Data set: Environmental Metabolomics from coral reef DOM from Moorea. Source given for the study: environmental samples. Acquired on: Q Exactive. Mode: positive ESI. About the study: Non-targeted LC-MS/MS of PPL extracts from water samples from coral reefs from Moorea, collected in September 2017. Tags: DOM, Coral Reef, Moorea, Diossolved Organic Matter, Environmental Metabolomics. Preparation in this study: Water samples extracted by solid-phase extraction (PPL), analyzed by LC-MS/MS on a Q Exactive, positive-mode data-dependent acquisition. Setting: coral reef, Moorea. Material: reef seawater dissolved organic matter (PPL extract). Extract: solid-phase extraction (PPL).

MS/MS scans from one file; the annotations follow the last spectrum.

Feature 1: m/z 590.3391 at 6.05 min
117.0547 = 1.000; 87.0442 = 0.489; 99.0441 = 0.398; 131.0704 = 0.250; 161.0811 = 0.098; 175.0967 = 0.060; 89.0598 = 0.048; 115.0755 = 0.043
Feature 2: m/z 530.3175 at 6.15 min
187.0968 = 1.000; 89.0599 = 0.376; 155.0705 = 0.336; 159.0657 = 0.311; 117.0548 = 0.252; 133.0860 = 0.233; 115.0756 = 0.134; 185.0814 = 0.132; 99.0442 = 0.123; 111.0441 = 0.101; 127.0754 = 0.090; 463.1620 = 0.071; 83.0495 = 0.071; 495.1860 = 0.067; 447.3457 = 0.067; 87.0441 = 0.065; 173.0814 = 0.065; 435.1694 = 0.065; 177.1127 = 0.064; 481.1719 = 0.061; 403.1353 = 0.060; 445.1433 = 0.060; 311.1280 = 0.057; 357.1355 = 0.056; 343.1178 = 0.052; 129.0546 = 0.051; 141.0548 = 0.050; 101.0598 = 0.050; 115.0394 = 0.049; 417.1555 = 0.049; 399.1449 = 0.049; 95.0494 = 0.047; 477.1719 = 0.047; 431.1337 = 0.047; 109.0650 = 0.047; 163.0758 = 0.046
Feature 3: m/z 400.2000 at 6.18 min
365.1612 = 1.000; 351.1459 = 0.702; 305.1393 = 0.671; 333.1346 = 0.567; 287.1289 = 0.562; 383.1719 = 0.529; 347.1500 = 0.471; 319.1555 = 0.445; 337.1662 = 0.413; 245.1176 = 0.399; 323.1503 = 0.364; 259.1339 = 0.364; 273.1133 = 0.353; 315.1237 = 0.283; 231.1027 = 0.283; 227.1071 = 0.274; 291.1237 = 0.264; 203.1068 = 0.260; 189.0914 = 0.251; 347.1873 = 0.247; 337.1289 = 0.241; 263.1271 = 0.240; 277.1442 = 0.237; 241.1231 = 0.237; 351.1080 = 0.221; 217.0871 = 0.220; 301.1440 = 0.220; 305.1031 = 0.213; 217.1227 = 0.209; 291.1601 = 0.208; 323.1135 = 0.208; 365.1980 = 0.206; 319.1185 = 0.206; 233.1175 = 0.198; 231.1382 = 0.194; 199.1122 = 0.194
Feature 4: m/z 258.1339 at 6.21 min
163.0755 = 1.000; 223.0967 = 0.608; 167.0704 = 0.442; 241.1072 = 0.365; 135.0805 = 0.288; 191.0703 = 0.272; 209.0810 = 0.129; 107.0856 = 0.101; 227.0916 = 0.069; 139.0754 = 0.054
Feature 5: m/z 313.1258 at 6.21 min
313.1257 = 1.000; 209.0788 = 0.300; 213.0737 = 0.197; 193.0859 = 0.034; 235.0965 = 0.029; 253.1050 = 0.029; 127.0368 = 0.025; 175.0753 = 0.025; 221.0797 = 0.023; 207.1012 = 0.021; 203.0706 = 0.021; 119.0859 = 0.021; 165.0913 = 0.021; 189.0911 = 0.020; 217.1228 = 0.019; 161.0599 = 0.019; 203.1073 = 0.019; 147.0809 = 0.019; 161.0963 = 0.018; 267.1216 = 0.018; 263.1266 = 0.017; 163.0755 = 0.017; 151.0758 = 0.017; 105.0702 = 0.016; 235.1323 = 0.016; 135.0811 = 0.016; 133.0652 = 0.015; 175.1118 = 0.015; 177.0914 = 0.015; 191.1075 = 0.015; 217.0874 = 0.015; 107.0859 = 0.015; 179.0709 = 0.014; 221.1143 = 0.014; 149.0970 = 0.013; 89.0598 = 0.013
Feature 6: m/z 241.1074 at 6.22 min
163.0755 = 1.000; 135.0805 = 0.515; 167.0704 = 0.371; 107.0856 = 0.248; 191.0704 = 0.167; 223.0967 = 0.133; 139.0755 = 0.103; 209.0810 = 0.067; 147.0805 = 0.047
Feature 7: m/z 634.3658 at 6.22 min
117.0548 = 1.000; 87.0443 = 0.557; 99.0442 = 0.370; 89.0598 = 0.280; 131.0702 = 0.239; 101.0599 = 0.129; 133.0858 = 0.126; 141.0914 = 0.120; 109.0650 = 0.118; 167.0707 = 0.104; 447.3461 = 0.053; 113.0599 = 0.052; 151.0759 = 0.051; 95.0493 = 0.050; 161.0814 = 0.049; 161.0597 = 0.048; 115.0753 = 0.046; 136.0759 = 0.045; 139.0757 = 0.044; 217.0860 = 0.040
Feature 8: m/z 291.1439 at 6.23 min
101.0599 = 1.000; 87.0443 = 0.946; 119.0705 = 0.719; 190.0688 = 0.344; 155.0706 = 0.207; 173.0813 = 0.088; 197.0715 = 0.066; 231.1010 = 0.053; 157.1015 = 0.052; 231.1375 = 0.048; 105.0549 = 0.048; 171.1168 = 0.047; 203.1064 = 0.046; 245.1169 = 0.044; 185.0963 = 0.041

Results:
1 (590.3391): C25H52NO14+; most likely C25H48O14 as [M+NH4]+. No structure assigned. Class: Carboxylic acids and derivatives. Confidence 0.97.
Fragment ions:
87.0442 C4H7O2+
89.0598 C4H9O2+
99.0441 C5H7O2+
115.0755 C6H11O2+
117.0547 C5H9O3+
131.0704 C6H11O3+
161.0811 C7H13O4+
175.0967 C8H15O4+
Chance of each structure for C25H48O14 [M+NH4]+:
COC(=O)CCOCCOCCOCCOCCOCCOCCOCCOCCOCCOCCC(=O)O: 0.26
CC(=O)OCCOCCOCCOCCOCCOCCOCCOCCOCCOCCOCCC(=O)O: 0.05
COC(=O)CCOCCOCCOCCOCCOCCOCCOCCOCCOCCOCC(=O)OC: 0.03
none of these: 0.66
2 (530.3175): C23H48NO12+; most likely C23H44O12 as [M+NH4]+. No structure assigned. Confidence 0.99.
Fragment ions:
83.0495 C5H7O+
87.0441 C4H7O2+
89.0599 C4H9O2+
95.0494 C6H7O+
99.0442 C5H7O2+
101.0598 C5H9O2+
109.0650 C7H9O+
111.0441 C6H7O2+
115.0394 C5H7O3+
115.0756 C6H11O2+
117.0548 C5H9O3+
127.0754 C7H11O2+
129.0546 C6H9O3+
133.0860 C6H13O3+
141.0548 C7H9O3+
155.0705 C8H11O3+
159.0657 C7H11O4+
163.0758 C10H11O2+
173.0814 C8H13O4+
177.1127 C8H17O4+
185.0814 C9H13O4+
187.0968 C9H15O4+
3 (400.2000): Not annotated.
4 (258.1339): Ion formula C12H20NO5+; adduct and structure open. Confidence 1.00.
Fragment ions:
107.0856 C8H11+ (C4H9NO5 lost)
135.0805 C9H11O+ (C3H9NO4 lost)
139.0754 C8H11O2+ (C4H9NO3 lost)
163.0755 C10H11O2+ (C2H9NO3 lost)
167.0704 C9H11O3+ (C3H9NO2 lost)
191.0703 C11H11O3+ (CH9NO2 lost)
209.0810 C11H13O4+ (CH7NO lost)
223.0967 C12H15O4+ (H2O + NH3 lost)
227.0916 C11H15O5+ (CH5N lost)
241.1072 C12H17O5+ (NH3 lost)
5 (313.1258): C13H22NaO7+; most likely C13H22O7 as [M+Na]+. No structure assigned. Confidence 0.90.
Fragment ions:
89.0598 C4H9O2+
105.0702 C8H9+
107.0859 C8H11+
119.0859 C9H11+ (C4H11NaO7 lost)
127.0368 C4H8NaO3+ (C9H14O4 lost)
133.0652 C9H9O+ (C4H13NaO6 lost)
135.0811 C9H11O+ (C4H11NaO6 lost)
147.0809 C10H11O+ (C3H11NaO6 lost)
149.0970 C10H13O+ (C3H9NaO6 lost)
151.0758 C9H11O2+ (C4H11NaO5 lost)
161.0599 C10H9O2+ (C3H13NaO5 lost)
161.0963 C11H13O+ (C2H9NaO6 lost)
163.0755 C10H11O2+ (C3H11NaO5 lost)
165.0913 C10H13O2+ (C3H9NaO5 lost)
175.0753 C11H11O2+ (C2H11NaO5 lost)
175.1118 C12H15O+ (CH7NaO6 lost)
177.0914 C11H13O2+ (C2H9NaO5 lost)
179.0709 C10H11O3+ (C3H11NaO4 lost)
189.0911 C12H13O2+ (CH9NaO5 lost)
191.1075 C12H15O2+ (CH7NaO5 lost)
193.0859 C11H13O3+ (C2H9NaO4 lost)
203.0706 C12H11O3+ (CH11NaO4 lost)
207.1012 C12H15O3+ (CH7NaO4 lost)
209.0788 C9H14NaO4+ (C4H8O3 lost)
213.0737 C8H14NaO5+ (C5H8O2 lost)
221.0797 C10H14NaO4+ (C3H8O3 lost)
221.1143 C11H18NaO3+ (C2H4O4 lost)
235.0965 C13H15O4+ (H7NaO3 lost)
253.1050 C11H18NaO5+ (C2H4O2 lost)
267.1216 C12H20NaO5+ (CH2O2 lost)
313.1257 C13H22NaO7+ precursor
Chance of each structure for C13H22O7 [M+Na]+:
COC(=O)CC(C)OC(=O)CC(C)OC(=O)CC(C)O: 0.11
none of these: 0.89
6 (241.1074): Ion formula C12H17O5+; adduct and structure open.
Fragment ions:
107.0856 C8H11+ (C4H6O5 lost)
135.0805 C9H11O+ (C3H6O4 lost)
139.0755 C8H11O2+ (C4H6O3 lost)
147.0805 C10H11O+ (C2H6O4 lost)
163.0755 C10H11O2+ (C2H6O3 lost)
167.0704 C9H11O3+ (C3H6O2 lost)
191.0704 C11H11O3+ (CH6O2 lost)
209.0810 C11H13O4+ (CH4O lost)
223.0967 C12H15O4+ (H2O lost)
7 (634.3658): C27H56NO15+; most likely C27H52O15 as [M+NH4]+. No structure assigned. Class: Carboxylic acids and derivatives.
Fragment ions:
87.0443 C4H7O2+
89.0598 C4H9O2+
95.0493 C6H7O+
99.0442 C5H7O2+
101.0599 C5H9O2+
109.0650 C7H9O+
113.0599 C6H9O2+
115.0753 C6H11O2+
117.0548 C5H9O3+
131.0702 C6H11O3+
133.0858 C6H13O3+
139.0757 C8H11O2+
141.0914 C8H13O2+
151.0759 C9H11O2+
161.0597 C10H9O2+
161.0814 C7H13O4+
167.0707 C9H11O3+
217.0860 C13H13O3+
Chance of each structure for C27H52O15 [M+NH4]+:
COC(=O)CCOCCOCCOCCOCCOCCOCCOCCOCCOCCOCCOCCC(=O)O: 0.23
COC(=O)CCOCCOCCOCCOCCOCCOCCOCCOCCOCCOCCOCC(=O)OC: 0.20
CC(=O)OCCOCCOCCOCCOCCOCCOCCOCCOCCOCCOCCOCCC(=O)O: 0.06
none of these: 0.51
8 (291.1439): C13H23O7+; most likely C13H22O7 as [M+H]+. No structure assigned.
Fragment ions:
87.0443 C4H7O2+
101.0599 C5H9O2+ (C8H14O5 lost)
105.0549 C4H9O3+ (C9H14O4 lost)
119.0705 C5H11O3+ (C8H12O4 lost)
155.0706 C8H11O3+ (C5H12O4 lost)
157.1015 C12H13+ (CH10O7 lost)
173.0813 C8H13O4+ (C5H10O3 lost)
